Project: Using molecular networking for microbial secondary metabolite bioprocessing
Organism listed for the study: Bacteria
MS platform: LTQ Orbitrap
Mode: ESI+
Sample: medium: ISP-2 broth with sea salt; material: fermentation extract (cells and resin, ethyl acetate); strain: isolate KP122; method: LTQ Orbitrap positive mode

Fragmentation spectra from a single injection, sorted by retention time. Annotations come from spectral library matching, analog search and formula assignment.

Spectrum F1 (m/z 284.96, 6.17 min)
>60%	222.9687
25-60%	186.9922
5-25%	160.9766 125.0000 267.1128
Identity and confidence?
Putatively Tris(2-chloroethyl) phosphate (C6H12Cl3O4P, [M+H]+): O=P(OCCCl)(OCCCl)OCCCl

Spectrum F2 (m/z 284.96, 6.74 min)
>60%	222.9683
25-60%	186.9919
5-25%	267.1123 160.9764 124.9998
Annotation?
Putatively Tris(2-chloroethyl) phosphate (C6H12Cl3O4P, [M+H]+): O=P(OCCCl)(OCCCl)OCCCl

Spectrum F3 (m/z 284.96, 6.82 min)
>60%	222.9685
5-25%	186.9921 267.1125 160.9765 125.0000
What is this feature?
C6H12Cl3O4P, seen as [M+H]+. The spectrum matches Tris(2-chloroethyl) phosphate, O=P(OCCCl)(OCCCl)OCCCl (MSI level 2). A positional isomer or stereoisomer could give the same spectrum.

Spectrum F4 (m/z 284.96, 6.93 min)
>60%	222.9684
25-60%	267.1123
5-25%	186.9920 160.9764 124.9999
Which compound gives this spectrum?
[M+H]+ of Tris(2-chloroethyl) phosphate (C6H12Cl3O4P); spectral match. O(CCCl)P(=O)(OCCCl)OCCCl

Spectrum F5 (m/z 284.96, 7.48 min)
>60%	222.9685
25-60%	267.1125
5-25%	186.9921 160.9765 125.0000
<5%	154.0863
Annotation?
Tris(2-chloroethyl) phosphate, C6H12Cl3O4P, [M+H]+, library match (level 2). SMILES O=P(OCCCl)(OCCCl)OCCCl Stereochemistry is not determined.

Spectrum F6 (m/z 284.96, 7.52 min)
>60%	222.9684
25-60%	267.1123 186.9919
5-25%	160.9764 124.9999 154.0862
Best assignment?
[M+H]+ of Tris(2-chloroethyl) phosphate (C6H12Cl3O4P); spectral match. O=P(OCCCl)(OCCCl)OCCCl Stereochemistry is not determined.

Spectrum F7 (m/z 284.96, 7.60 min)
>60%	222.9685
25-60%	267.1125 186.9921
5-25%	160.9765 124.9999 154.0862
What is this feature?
Neutral formula C6H12Cl3O4P ([M+H]+); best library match Tris(2-chloroethyl) phosphate, SMILES O=P(OCCCl)(OCCCl)OCCCl. A positional isomer or stereoisomer could give the same spectrum.

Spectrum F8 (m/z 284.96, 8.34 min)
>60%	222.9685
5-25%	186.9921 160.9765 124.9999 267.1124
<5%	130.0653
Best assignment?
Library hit: Tris(2-chloroethyl) phosphate; C6H12Cl3O4P; [M+H]+; O=P(OCCCl)(OCCCl)OCCCl. No standard was run, so an isomer is possible.

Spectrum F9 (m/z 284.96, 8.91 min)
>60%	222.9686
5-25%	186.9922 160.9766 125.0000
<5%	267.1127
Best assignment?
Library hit: Tris(2-chloroethyl) phosphate; C6H12Cl3O4P; [M+H]+; O=P(OCCCl)(OCCCl)OCCCl.

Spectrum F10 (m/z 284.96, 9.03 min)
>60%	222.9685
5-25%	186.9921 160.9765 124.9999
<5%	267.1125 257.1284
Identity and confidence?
Tris(2-chloroethyl) phosphate, C6H12Cl3O4P, [M+H]+, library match (level 2). SMILES O=P(OCCCl)(OCCCl)OCCCl

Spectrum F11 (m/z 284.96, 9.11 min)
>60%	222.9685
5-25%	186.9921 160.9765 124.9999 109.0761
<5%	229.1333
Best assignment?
[M+H]+ of Tris(2-chloroethyl) phosphate (C6H12Cl3O4P); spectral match. O=P(OCCCl)(OCCCl)OCCCl No standard was run, so an isomer is possible.

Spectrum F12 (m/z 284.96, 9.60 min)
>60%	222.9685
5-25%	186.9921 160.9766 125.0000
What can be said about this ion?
[M+H]+, C6H12Cl3O4P, O=P(OCCCl)(OCCCl)OCCCl, Tris(2-chloroethyl) phosphate [level 2]

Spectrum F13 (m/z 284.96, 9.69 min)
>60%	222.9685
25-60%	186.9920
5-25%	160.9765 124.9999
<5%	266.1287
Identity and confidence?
[M+H]+ of Tris(2-chloroethyl) phosphate (C6H12Cl3O4P); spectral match. O=P(OCCCl)(OCCCl)OCCCl A positional isomer or stereoisomer could give the same spectrum.

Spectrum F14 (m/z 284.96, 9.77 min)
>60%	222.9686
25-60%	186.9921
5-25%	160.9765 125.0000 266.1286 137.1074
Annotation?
Putatively Tris(2-chloroethyl) phosphate (C6H12Cl3O4P, [M+H]+): O=P(OCCCl)(OCCCl)OCCCl

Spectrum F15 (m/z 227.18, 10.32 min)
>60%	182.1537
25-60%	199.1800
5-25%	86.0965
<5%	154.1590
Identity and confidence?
No confident match or formula.

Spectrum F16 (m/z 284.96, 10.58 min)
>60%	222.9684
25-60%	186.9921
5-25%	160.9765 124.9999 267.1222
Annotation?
Level 2: Tris(2-chloroethyl) phosphate | C6H12Cl3O4P | [M+H]+ | O=P(OCCCl)(OCCCl)OCCCl

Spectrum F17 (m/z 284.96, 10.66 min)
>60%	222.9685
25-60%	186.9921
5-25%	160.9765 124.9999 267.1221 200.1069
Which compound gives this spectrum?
Neutral formula C6H12Cl3O4P ([M+H]+); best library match Tris(2-chloroethyl) phosphate, SMILES O=P(OCCCl)(OCCCl)OCCCl. No standard was run, so an isomer is possible.

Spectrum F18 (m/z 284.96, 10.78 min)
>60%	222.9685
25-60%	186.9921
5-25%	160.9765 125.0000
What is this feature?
Neutral formula C6H12Cl3O4P ([M+H]+); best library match Tris(2-chloroethyl) phosphate, SMILES O=P(OCCCl)(OCCCl)OCCCl.

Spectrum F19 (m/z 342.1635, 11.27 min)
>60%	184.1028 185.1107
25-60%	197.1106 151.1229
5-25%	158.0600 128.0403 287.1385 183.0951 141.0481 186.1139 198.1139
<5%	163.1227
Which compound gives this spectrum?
Unassigned.

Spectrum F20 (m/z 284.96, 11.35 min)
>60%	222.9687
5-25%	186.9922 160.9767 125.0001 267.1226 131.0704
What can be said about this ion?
[M+H]+, C6H12Cl3O4P, O=P(OCCCl)(OCCCl)OCCCl, Tris(2-chloroethyl) phosphate [level 2] Regioisomers cannot be ruled out by MS2.

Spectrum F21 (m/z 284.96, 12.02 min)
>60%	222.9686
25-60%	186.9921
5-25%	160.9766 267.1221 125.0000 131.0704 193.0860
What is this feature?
[M+H]+ of Tris(2-chloroethyl) phosphate (C6H12Cl3O4P); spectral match. O=P(OCCCl)(OCCCl)OCCCl

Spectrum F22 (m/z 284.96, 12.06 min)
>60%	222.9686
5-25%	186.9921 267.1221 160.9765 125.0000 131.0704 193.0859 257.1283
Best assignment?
[M+H]+, C6H12Cl3O4P, O=P(OCCCl)(OCCCl)OCCCl, Tris(2-chloroethyl) phosphate [level 2]

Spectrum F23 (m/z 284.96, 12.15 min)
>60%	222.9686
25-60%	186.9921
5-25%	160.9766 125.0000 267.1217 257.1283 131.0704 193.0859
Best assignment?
[M+H]+ of Tris(2-chloroethyl) phosphate (C6H12Cl3O4P); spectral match. O=P(OCCCl)(OCCCl)OCCCl

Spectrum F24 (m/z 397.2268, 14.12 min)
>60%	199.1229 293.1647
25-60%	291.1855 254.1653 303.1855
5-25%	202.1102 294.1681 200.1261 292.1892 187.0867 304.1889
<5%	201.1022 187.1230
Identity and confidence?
No annotation.

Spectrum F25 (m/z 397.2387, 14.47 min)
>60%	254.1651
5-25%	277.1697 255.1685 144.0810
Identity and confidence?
Unknown.

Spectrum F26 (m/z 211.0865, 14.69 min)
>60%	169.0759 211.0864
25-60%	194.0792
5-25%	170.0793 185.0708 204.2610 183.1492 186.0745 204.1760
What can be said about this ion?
No confident match or formula.

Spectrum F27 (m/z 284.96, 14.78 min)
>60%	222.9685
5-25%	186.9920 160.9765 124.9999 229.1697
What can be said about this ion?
[M+H]+, C6H12Cl3O4P, O=P(OCCCl)(OCCCl)OCCCl, Tris(2-chloroethyl) phosphate [level 2] Isomers are not excluded.

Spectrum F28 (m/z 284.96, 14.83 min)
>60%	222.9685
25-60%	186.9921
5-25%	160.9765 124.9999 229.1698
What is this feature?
Neutral formula C6H12Cl3O4P ([M+H]+); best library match Tris(2-chloroethyl) phosphate, SMILES O=P(OCCCl)(OCCCl)OCCCl.

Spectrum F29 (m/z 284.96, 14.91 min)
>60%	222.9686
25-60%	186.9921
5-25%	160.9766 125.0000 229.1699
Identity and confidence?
[M+H]+, C6H12Cl3O4P, O=P(OCCCl)(OCCCl)OCCCl, Tris(2-chloroethyl) phosphate [level 2]
